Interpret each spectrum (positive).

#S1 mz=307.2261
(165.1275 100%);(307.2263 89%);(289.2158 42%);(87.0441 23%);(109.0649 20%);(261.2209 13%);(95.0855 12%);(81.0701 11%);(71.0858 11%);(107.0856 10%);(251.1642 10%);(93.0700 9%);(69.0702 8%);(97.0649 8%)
Composition C19H31O3+; not identified further. Estimated probability 1.00. RT 254 s.
Peak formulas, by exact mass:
69.0702 = C5H9+
71.0858 = C5H11+
81.0701 = C6H9+
87.0441 = C4H7O2+
93.0700 = C7H9+
95.0855 = C7H11+
97.0649 = C6H9O+
107.0856 = C8H11+
109.0649 = C7H9O+
165.1275 = C11H17O+
251.1642 = C15H23O3+ loss of C4H8
261.2209 = C18H29O+ loss of CH2O2
289.2158 = C19H29O2+ loss of H2O
307.2263 = C19H31O3+ (precursor)

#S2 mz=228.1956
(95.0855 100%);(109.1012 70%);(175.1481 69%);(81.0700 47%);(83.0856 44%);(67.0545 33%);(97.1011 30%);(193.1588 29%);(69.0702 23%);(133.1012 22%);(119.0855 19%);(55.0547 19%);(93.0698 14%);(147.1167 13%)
Composition C13H26NO2+; not identified further. Estimated probability 1.00. RT 200 s.
Peak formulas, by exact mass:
55.0547 = C4H7+
67.0545 = C5H7+
69.0702 = C5H9+
81.0700 = C6H9+
83.0856 = C6H11+
93.0698 = C7H9+
95.0855 = C7H11+
97.1011 = C7H13+
109.1012 = C8H13+
119.0855 = C9H11+
147.1167 = C11H15+ loss of C2H11NO2
175.1481 = C13H19+ loss of 2 H2O + NH3
193.1588 = C13H21O+ loss of H2O + NH3

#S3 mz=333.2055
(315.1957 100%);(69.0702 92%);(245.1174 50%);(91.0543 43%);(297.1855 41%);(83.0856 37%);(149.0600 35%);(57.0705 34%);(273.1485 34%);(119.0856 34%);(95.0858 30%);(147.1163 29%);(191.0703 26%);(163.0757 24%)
Composition C20H29O4+; not identified further. Estimated probability 1.00. RT 260 s.
Peak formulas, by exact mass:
57.0705 = C4H9+
69.0702 = C5H9+
83.0856 = C6H11+
91.0543 = C7H7+
95.0858 = C7H11+
119.0856 = C9H11+
147.1163 = C11H15+
149.0600 = C9H9O2+
163.0757 = C10H11O2+
191.0703 = C11H11O3+
245.1174 = C15H17O3+ loss of C5H12O
273.1485 = C17H21O3+ loss of C3H8O
297.1855 = C20H25O2+ loss of 2 H2O
315.1957 = C20H27O3+ loss of H2O

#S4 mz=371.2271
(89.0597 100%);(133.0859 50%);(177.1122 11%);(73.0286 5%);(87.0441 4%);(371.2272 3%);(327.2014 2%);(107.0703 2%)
Composition C16H35O9+; not identified further. Estimated probability 0.99. RT 215 s.
Peak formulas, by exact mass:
73.0286 = C3H5O2+
87.0441 = C4H7O2+
89.0597 = C4H9O2+
177.1122 = C8H17O4+
371.2272 = C16H35O9+ (precursor)

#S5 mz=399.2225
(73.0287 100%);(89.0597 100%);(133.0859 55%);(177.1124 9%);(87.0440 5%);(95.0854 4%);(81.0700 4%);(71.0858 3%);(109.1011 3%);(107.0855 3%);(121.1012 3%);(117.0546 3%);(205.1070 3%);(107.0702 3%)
Likely formula C17H34O10 ([M+H]+, ion C17H35O10+). Estimated probability 0.92. RT 229 s.
Ranked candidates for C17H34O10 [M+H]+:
O=COCCOCCOCCOCCOCCOCCOCCOCCO (in silico) 0.17
O=C(O)CCOCCOCCOCCOCCOCCOCCOCCO 0.15
something else 0.68
Peak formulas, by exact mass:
73.0287 = C3H5O2+
87.0440 = C4H7O2+
89.0597 = C4H9O2+
177.1124 = C8H17O4+

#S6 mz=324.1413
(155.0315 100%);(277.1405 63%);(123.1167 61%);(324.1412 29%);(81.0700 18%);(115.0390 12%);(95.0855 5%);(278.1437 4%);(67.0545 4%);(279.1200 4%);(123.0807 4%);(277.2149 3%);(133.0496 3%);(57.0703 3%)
Likely formula C14H23NO6 ([M+Na]+, ion C14H23NNaO6+). Class: Fatty Acyls. Estimated probability 0.96. RT 235 s.
Peak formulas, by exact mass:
81.0700 = C6H9+
95.0855 = C7H11+
115.0390 = C5H7O3+
123.1167 = C9H15+
155.0315 = C5H8NaO4+
324.1412 = C14H23NNaO6+ (precursor)

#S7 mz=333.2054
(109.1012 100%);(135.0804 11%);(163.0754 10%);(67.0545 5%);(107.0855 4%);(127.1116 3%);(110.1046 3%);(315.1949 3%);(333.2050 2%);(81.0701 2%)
Composition C20H29O4+; not identified further. Estimated probability 1.00. RT 190 s.
Peak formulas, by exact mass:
67.0545 = C5H7+
107.0855 = C8H11+
109.1012 = C8H13+
135.0804 = C9H11O+
163.0754 = C10H11O2+
333.2050 = C20H29O4+ (precursor)

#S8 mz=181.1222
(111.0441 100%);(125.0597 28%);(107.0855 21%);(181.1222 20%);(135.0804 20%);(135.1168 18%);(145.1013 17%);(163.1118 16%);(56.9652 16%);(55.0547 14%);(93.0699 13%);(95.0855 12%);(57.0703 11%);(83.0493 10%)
Composition C11H17O2+; not identified further. Estimated probability 1.00. RT 195 s.
Peak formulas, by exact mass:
55.0547 = C4H7+
57.0703 = C4H9+
83.0493 = C5H7O+ loss of C6H10O
93.0699 = C7H9+ loss of C4H8O2
95.0855 = C7H11+ loss of C4H6O2
107.0855 = C8H11+ loss of C3H6O2
111.0441 = C6H7O2+ loss of C5H10
125.0597 = C7H9O2+ loss of C4H8
135.0804 = C9H11O+ loss of C2H6O
135.1168 = C10H15+ loss of CH2O2
145.1013 = C11H13+ loss of 2 H2O
163.1118 = C11H15O+ loss of H2O
181.1222 = C11H17O2+ (precursor)

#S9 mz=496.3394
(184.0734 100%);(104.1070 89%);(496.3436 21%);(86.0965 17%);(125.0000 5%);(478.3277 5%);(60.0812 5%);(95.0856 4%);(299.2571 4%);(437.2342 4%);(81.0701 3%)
Fragments are those of a lysophosphatidylcholine. Mass fits LPC 16:0, C24H50NO7P, as [M+H]+. RT 259 s.
Peak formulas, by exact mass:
60.0812 = C3H10N+
86.0965 = C5H12N+
95.0856 = C7H11+
104.1070 = C5H14NO+
125.0000 = C2H6O4P+
184.0734 = C5H15NO4P+
478.3277 = C24H49NO6P+ loss of H2O
496.3436 = C24H51NO7P+ (precursor)

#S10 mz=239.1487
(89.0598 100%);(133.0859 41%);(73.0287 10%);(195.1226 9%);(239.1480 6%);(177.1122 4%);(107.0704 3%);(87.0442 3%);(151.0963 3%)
Composition C10H23O6+; not identified further. Possibly formed in the source. Estimated probability 1.00. RT 228 s.
Peak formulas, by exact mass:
73.0287 = C3H5O2+
89.0598 = C4H9O2+
177.1122 = C8H17O4+ loss of C2H6O2
195.1226 = C8H19O5+ loss of C2H4O
239.1480 = C10H23O6+ (precursor)

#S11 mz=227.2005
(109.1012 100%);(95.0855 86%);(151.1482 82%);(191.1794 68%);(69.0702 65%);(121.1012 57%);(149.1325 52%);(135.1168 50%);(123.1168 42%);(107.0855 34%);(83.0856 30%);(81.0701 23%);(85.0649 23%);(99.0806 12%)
Likely formula C14H26O2 ([M+H]+, ion C14H27O2+). Estimated probability 0.95. RT 234 s.
Peak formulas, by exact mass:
69.0702 = C5H9+
81.0701 = C6H9+
83.0856 = C6H11+
85.0649 = C5H9O+
95.0855 = C7H11+
99.0806 = C6H11O+
107.0855 = C8H11+
109.1012 = C8H13+
121.1012 = C9H13+
123.1168 = C9H15+
149.1325 = C11H17+ loss of C3H10O2
151.1482 = C11H19+ loss of C3H8O2
191.1794 = C14H23+ loss of 2 H2O

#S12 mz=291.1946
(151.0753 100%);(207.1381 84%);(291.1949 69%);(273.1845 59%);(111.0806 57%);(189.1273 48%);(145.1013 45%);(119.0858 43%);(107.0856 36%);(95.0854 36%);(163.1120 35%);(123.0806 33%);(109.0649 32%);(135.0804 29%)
Composition C18H27O3+; not identified further. Estimated probability 0.99. RT 193 s.
Peak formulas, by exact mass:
95.0854 = C7H11+
107.0856 = C8H11+
109.0649 = C7H9O+
111.0806 = C7H11O+
119.0858 = C9H11+
123.0806 = C8H11O+
135.0804 = C9H11O+
145.1013 = C11H13+
151.0753 = C9H11O2+
163.1120 = C11H15O+
189.1273 = C13H17O+
207.1381 = C13H19O2+ loss of C5H8O
273.1845 = C18H25O2+ loss of H2O
291.1949 = C18H27O3+ (precursor)

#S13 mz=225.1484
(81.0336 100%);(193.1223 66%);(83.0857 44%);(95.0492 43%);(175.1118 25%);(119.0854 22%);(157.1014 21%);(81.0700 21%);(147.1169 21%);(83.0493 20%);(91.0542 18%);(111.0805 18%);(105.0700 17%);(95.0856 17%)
Likely formula C13H20O3 ([M+H]+, ion C13H21O3+). Estimated probability 0.96. RT 189 s.
Ranked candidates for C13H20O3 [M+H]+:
methyl 8-(furan-2-yl)octanoate, COC(=O)CCCCCCCc1ccco1 0.18
something else 0.82
Peak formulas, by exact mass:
81.0336 = C5H5O+
81.0700 = C6H9+
83.0493 = C5H7O+
83.0857 = C6H11+
91.0542 = C7H7+
95.0492 = C6H7O+
95.0856 = C7H11+
105.0700 = C8H9+
111.0805 = C7H11O+
119.0854 = C9H11+
147.1169 = C11H15+ loss of C2H6O3
157.1014 = C12H13+ loss of CH8O3
175.1118 = C12H15O+ loss of CH6O2
193.1223 = C12H17O2+ loss of CH4O

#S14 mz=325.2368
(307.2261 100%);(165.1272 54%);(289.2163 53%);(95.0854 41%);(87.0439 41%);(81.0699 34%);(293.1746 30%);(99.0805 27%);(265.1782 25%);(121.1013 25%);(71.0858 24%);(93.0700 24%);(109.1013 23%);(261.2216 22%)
Composition C19H33O4+; not identified further. Estimated probability 1.00. RT 256 s.
Peak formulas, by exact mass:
71.0858 = C5H11+
81.0699 = C6H9+
87.0439 = C4H7O2+
93.0700 = C7H9+
95.0854 = C7H11+
99.0805 = C6H11O+
109.1013 = C8H13+
121.1013 = C9H13+
165.1272 = C11H17O+
261.2216 = C18H29O+ loss of CH2O2 + H2O
289.2163 = C19H29O2+ loss of 2 H2O
307.2261 = C19H31O3+ loss of H2O

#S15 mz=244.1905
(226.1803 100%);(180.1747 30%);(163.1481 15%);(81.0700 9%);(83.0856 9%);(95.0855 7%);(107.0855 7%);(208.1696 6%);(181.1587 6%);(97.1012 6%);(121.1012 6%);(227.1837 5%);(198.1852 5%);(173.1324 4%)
Likely formula C13H25NO3 ([M+H]+, ion C13H26NO3+). Estimated probability 0.99. RT 182 s.
Ranked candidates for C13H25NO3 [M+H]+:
13-amino-13-oxotridecanoic acid, NC(=O)CCCCCCCCCCCC(=O)O (in silico) 0.21
something else 0.79
Peak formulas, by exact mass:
81.0700 = C6H9+
83.0856 = C6H11+
95.0855 = C7H11+
97.1012 = C7H13+
107.0855 = C8H11+
121.1012 = C9H13+
163.1481 = C12H19+ loss of CH7NO3
173.1324 = C13H17+ loss of H9NO3
180.1747 = C12H22N+ loss of CH2O2 + H2O
181.1587 = C12H21O+ loss of CH5NO2
198.1852 = C12H24NO+ loss of CH2O2
208.1696 = C13H22NO+ loss of 2 H2O
226.1803 = C13H24NO2+ loss of H2O

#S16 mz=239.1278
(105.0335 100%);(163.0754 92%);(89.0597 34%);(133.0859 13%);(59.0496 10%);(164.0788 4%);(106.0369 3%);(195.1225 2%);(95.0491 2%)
Likely formula C13H18O4 ([M+H]+, ion C13H19O4+). Estimated probability 0.97. RT 182 s.
Ranked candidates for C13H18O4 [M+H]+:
2-[2-(2-methoxyethoxy)ethoxy]-1-phenylethanone, COCCOCCOCC(=O)c1ccccc1 0.14
1-(2-hydroxypropoxy)propan-2-yl benzoate, CC(O)COCC(C)OC(=O)c1ccccc1 0.09
something else 0.77
Peak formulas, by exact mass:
59.0496 = C3H7O+
89.0597 = C4H9O2+
105.0335 = C7H5O+
163.0754 = C10H11O2+ loss of C3H8O2

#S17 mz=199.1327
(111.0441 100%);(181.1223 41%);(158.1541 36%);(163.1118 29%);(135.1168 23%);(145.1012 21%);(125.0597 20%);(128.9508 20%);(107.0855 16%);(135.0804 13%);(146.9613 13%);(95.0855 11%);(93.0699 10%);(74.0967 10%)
Likely formula C11H18O3 ([M+H]+, ion C11H19O3+). Estimated probability 0.94. RT 196 s.
Peak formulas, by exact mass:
93.0699 = C7H9+
95.0855 = C7H11+
107.0855 = C8H11+ loss of C3H8O3
111.0441 = C6H7O2+ loss of C5H12O
125.0597 = C7H9O2+ loss of C4H10O
135.0804 = C9H11O+ loss of C2H8O2
135.1168 = C10H15+ loss of CH2O2 + H2O
145.1012 = C11H13+ loss of 3 H2O
163.1118 = C11H15O+ loss of 2 H2O
181.1223 = C11H17O2+ loss of H2O

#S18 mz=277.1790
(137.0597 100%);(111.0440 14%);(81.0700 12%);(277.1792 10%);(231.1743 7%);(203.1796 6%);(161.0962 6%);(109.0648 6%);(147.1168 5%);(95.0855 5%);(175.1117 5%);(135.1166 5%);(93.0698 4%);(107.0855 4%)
Composition C17H25O3+; not identified further. Estimated probability 1.00. RT 210 s.
Peak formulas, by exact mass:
81.0700 = C6H9+
93.0698 = C7H9+
95.0855 = C7H11+
109.0648 = C7H9O+
111.0440 = C6H7O2+
135.1166 = C10H15+
137.0597 = C8H9O2+
147.1168 = C11H15+
161.0962 = C11H13O+
175.1117 = C12H15O+
203.1796 = C15H23+ loss of C2H2O3
231.1743 = C16H23O+ loss of CH2O2
277.1792 = C17H25O3+ (precursor)

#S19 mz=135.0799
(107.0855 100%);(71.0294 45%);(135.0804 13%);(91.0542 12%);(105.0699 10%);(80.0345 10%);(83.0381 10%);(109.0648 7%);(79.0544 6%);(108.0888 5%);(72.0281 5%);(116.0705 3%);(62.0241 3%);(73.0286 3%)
Composition C9H11O+; not identified further. Estimated probability 0.98. RT 231 s.
Ranked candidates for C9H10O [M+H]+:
Cinnamic alcohol, OCC=Cc1ccccc1 0.09
2-Phenylpropanal, CC(C=O)c1ccccc1 0.05
something else 0.86
Peak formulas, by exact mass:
79.0544 = C6H7+ loss of C3H4O
91.0542 = C7H7+ loss of C2H4O
105.0699 = C8H9+ loss of CH2O
107.0855 = C8H11+ loss of CO
109.0648 = C7H9O+ loss of C2H2
135.0804 = C9H11O+ (precursor)

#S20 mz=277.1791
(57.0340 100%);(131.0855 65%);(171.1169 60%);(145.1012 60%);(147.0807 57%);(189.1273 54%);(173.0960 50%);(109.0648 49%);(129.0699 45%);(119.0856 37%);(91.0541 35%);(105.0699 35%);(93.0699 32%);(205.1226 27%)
Best ion formula, uncertain: C17H25O3+. Estimated probability 0.76. RT 258 s.
Peak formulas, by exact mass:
57.0340 = C3H5O+
91.0541 = C7H7+
93.0699 = C7H9+
105.0699 = C8H9+
109.0648 = C7H9O+
119.0856 = C9H11+
129.0699 = C10H9+
131.0855 = C10H11+
145.1012 = C11H13+
147.0807 = C10H11O+
171.1169 = C13H15+
173.0960 = C12H13O+
189.1273 = C13H17O+ loss of C4H8O2
205.1226 = C13H17O2+ loss of C4H8O

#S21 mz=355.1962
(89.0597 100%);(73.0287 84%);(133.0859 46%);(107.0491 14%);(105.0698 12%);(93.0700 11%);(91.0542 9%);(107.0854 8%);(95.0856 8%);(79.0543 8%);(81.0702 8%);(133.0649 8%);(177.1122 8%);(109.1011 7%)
Likely formula C15H30O9 ([M+H]+, ion C15H31O9+). Estimated probability 0.90. RT 221 s.
Ranked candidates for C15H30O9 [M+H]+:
O=COCCOCCOCCOCCOCCOCCOCCO (in silico) 0.22
something else 0.78
Peak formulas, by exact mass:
73.0287 = C3H5O2+
79.0543 = C6H7+
81.0702 = C6H9+
89.0597 = C4H9O2+
91.0542 = C7H7+
93.0700 = C7H9+
95.0856 = C7H11+
105.0698 = C8H9+
107.0491 = C7H7O+
107.0854 = C8H11+
109.1011 = C8H13+
133.0649 = C9H9O+
177.1122 = C8H17O4+

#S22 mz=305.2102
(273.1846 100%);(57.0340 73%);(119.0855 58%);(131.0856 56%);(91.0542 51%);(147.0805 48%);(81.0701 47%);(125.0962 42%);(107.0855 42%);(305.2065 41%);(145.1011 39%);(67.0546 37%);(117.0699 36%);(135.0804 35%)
Composition C19H29O3+; not identified further. Estimated probability 1.00. RT 240 s.
Peak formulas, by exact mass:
57.0340 = C3H5O+
67.0546 = C5H7+
81.0701 = C6H9+
91.0542 = C7H7+
107.0855 = C8H11+
117.0699 = C9H9+
119.0855 = C9H11+
125.0962 = C8H13O+
131.0856 = C10H11+
135.0804 = C9H11O+
145.1011 = C11H13+
147.0805 = C10H11O+
273.1846 = C18H25O2+ loss of CH4O

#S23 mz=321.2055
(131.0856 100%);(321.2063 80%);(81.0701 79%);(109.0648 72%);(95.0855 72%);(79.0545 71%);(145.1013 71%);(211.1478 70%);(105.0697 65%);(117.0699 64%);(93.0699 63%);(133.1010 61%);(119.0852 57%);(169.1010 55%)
Likely formula C19H28O4 ([M+H]+, ion C19H29O4+). Estimated probability 0.84. RT 189 s.
Peak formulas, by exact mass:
79.0545 = C6H7+
81.0701 = C6H9+
93.0699 = C7H9+
95.0855 = C7H11+
105.0697 = C8H9+
109.0648 = C7H9O+
117.0699 = C9H9+
119.0852 = C9H11+
131.0856 = C10H11+
145.1013 = C11H13+
169.1010 = C13H13+
211.1478 = C16H19+
321.2063 = C19H29O4+ (precursor)

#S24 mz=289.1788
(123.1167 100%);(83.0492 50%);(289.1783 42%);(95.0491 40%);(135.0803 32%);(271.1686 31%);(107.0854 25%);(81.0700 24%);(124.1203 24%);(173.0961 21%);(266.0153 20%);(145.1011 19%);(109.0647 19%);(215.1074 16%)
Composition C18H25O3+; not identified further. Estimated probability 0.95. RT 201 s.
Peak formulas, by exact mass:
81.0700 = C6H9+
83.0492 = C5H7O+
95.0491 = C6H7O+
107.0854 = C8H11+
109.0647 = C7H9O+
123.1167 = C9H15+
135.0803 = C9H11O+
145.1011 = C11H13+
173.0961 = C12H13O+
215.1074 = C14H15O2+ loss of C4H10O
271.1686 = C18H23O2+ loss of H2O
289.1783 = C18H25O3+ (precursor)

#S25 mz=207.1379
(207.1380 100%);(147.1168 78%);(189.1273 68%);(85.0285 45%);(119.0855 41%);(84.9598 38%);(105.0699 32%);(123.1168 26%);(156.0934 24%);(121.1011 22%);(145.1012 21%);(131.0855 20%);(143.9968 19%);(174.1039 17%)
Likely formula C13H18O2 ([M+H]+, ion C13H19O2+). Estimated probability 0.76. RT 179 s.
Ranked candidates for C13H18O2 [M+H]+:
CC1=CCC2(O1)C(C)=CC(=O)CC2(C)C 0.05
4-Oxo-b-ionone, CC(=O)C=CC1=C(C)C(=O)CCC1(C)C 0.05
3,5,5-trimethyl-4-[(E)-3-oxobut-1-enyl]cyclohex-2-en-1-one, CC(=O)C=CC1C(C)=CC(=O)CC1(C)C 0.05
C=C1C=CCC(C)(C)C1(O)C=CC(C)=O 0.03
something else 0.82
Peak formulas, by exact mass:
85.0285 = C4H5O2+
105.0699 = C8H9+
119.0855 = C9H11+ loss of C4H8O2
121.1011 = C9H13+ loss of C4H6O2
123.1168 = C9H15+ loss of C4H4O2
131.0855 = C10H11+ loss of C3H8O2
145.1012 = C11H13+ loss of C2H6O2
147.1168 = C11H15+ loss of C2H4O2
156.0934 = C12H12+•
174.1039 = C12H14O+•
189.1273 = C13H17O+ loss of H2O
207.1380 = C13H19O2+ (precursor)

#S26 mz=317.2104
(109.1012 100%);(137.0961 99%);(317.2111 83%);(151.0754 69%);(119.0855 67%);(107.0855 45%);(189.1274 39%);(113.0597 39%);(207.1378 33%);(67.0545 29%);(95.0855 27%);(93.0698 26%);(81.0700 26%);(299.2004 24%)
Likely formula C20H28O3 ([M+H]+, ion C20H29O3+). Estimated probability 0.79. RT 225 s.
Ranked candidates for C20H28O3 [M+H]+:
hydroxyretinoate, CC(C=CC1=C(C)C(O)CCC1(C)C)=CC=CC(C)=CC(=O)O 0.18
CC(C=CC1=C(C)C(=O)C(O)CC1(C)C)=CC=CC(C)=CCO 0.07
CC(C=CC=C(C)C=CC(=O)C1(C)CC(O)CC1(C)C)=CC=O 0.05
CC(C=CC=C(C)C=CC12OC1(C)CC(O)CC2(C)C)=CC=O (in silico) 0.03
something else 0.67
Peak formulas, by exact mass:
67.0545 = C5H7+
81.0700 = C6H9+
93.0698 = C7H9+
95.0855 = C7H11+
107.0855 = C8H11+
109.1012 = C8H13+
113.0597 = C6H9O2+
119.0855 = C9H11+
137.0961 = C9H13O+
151.0754 = C9H11O2+
189.1274 = C13H17O+
207.1378 = C13H19O2+
299.2004 = C20H27O2+ loss of H2O
317.2111 = C20H29O3+ (precursor)

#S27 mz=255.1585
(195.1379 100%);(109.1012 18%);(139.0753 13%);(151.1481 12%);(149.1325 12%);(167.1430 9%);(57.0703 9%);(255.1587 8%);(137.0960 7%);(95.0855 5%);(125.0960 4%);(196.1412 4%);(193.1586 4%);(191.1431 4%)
Composition C14H23O4+; not identified further. Estimated probability 0.99. RT 202 s.
Peak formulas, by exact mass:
57.0703 = C4H9+
95.0855 = C7H11+
109.1012 = C8H13+
125.0960 = C8H13O+
137.0960 = C9H13O+
139.0753 = C8H11O2+
149.1325 = C11H17+
151.1481 = C11H19+
167.1430 = C11H19O+ loss of C3H4O3
193.1586 = C13H21O+ loss of CH2O3
195.1379 = C12H19O2+ loss of C2H4O2
255.1587 = C14H23O4+ (precursor)

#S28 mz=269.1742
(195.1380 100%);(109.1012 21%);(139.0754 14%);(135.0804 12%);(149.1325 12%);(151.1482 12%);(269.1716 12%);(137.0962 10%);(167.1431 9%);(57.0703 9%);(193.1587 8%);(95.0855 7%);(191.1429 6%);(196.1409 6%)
Likely formula C15H24O4 ([M+H]+, ion C15H25O4+). Estimated probability 0.91. RT 237 s.
Peak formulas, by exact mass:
57.0703 = C4H9+
95.0855 = C7H11+
109.1012 = C8H13+
135.0804 = C9H11O+
137.0962 = C9H13O+
139.0754 = C8H11O2+
149.1325 = C11H17+
151.1482 = C11H19+
167.1431 = C11H19O+
191.1429 = C13H19O+ loss of C2H6O3
193.1587 = C13H21O+ loss of C2H4O3
195.1380 = C12H19O2+ loss of C3H6O2
269.1716 = C15H25O4+ (precursor)

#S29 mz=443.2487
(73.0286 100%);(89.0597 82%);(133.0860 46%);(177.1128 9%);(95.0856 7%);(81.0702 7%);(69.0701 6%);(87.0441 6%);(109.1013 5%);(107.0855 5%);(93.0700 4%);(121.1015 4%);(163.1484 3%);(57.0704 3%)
Likely formula C19H38O11 ([M+H]+, ion C19H39O11+). Estimated probability 0.74. RT 245 s.
Ranked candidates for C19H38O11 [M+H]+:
O=COCCOCCOCCOCCOCCOCCOCCOCCOCCO (in silico) 0.17
O=C(O)CCOCCOCCOCCOCCOCCOCCOCCOCCO 0.05
something else 0.78
Peak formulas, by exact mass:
69.0701 = C5H9+
73.0286 = C3H5O2+
81.0702 = C6H9+
87.0441 = C4H7O2+
89.0597 = C4H9O2+
93.0700 = C7H9+
95.0856 = C7H11+
107.0855 = C8H11+
109.1013 = C8H13+
177.1128 = C8H17O4+

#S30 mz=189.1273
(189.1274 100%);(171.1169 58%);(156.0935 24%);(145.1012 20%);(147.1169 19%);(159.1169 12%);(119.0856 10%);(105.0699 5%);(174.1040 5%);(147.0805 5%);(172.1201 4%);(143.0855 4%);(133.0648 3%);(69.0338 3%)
Composition C13H17O+; not identified further. Estimated probability 1.00. RT 179 s.
Peak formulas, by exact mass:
69.0338 = C4H5O+
105.0699 = C8H9+ loss of C5H8O
119.0856 = C9H11+ loss of C4H6O
133.0648 = C9H9O+ loss of C4H8
143.0855 = C11H11+ loss of C2H6O
145.1012 = C11H13+ loss of C2H4O
147.0805 = C10H11O+ loss of C3H6
147.1169 = C11H15+ loss of C2H2O
156.0935 = C12H12+•
159.1169 = C12H15+ loss of CH2O
171.1169 = C13H15+ loss of H2O
189.1274 = C13H17O+ (precursor)

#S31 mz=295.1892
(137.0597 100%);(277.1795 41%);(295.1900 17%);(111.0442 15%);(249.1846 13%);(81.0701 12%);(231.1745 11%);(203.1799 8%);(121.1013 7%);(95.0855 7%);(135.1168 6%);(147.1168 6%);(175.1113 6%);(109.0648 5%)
Composition C17H27O4+; not identified further. Estimated probability 0.99. RT 210 s.
Peak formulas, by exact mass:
81.0701 = C6H9+
95.0855 = C7H11+
109.0648 = C7H9O+
111.0442 = C6H7O2+
121.1013 = C9H13+
135.1168 = C10H15+
137.0597 = C8H9O2+
147.1168 = C11H15+
175.1113 = C12H15O+
203.1799 = C15H23+ loss of C2H4O4
231.1745 = C16H23O+ loss of CH2O2 + H2O
249.1846 = C16H25O2+ loss of CH2O2
277.1795 = C17H25O3+ loss of H2O
295.1900 = C17H27O4+ (precursor)

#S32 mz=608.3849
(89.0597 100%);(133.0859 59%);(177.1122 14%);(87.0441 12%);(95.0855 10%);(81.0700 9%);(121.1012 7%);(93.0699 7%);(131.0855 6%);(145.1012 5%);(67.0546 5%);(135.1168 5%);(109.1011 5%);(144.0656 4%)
C26H54O14, seen as [M+NH4]+; assigned to HO-PEG13-OH, OCCOCCOCCOCCOCCOCCOCCOCCOCCOCCOCCOCCOCCO. Class: Organooxygen compounds. Estimated probability 0.92. RT 216 s.
Ranked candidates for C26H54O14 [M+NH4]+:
HO-PEG13-OH, OCCOCCOCCOCCOCCOCCOCCOCCOCCOCCOCCOCCOCCO 0.92
something else 0.08
Peak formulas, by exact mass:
67.0546 = C5H7+
81.0700 = C6H9+
87.0441 = C4H7O2+
89.0597 = C4H9O2+ from *CCOCCO
93.0699 = C7H9+
95.0855 = C7H11+
109.1011 = C8H13+
121.1012 = C9H13+
131.0855 = C10H11+
135.1168 = C10H15+
145.1012 = C11H13+
177.1122 = C8H17O4+ from *CCOCCOCCOCCO

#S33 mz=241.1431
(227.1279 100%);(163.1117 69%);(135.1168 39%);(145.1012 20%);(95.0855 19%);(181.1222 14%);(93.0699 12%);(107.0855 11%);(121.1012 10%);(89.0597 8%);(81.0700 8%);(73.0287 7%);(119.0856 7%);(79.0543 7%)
Likely formula C13H20O4 ([M+H]+, ion C13H21O4+). Estimated probability 0.99. RT 205 s.
Peak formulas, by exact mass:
73.0287 = C3H5O2+
79.0543 = C6H7+
81.0700 = C6H9+
89.0597 = C4H9O2+
93.0699 = C7H9+
95.0855 = C7H11+
107.0855 = C8H11+
119.0856 = C9H11+
121.1012 = C9H13+
135.1168 = C10H15+
145.1012 = C11H13+ loss of C2H8O4
163.1117 = C11H15O+ loss of C2H6O3
181.1222 = C11H17O2+ loss of C2H4O2
227.1279 = C12H19O4+ loss of CH2

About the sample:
Source given for the study: environmental samples
Instrument: Q Exactive
Preparation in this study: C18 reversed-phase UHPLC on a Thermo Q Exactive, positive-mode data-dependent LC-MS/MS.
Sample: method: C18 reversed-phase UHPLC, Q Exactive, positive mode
Project: EMP 500 Metabolomics
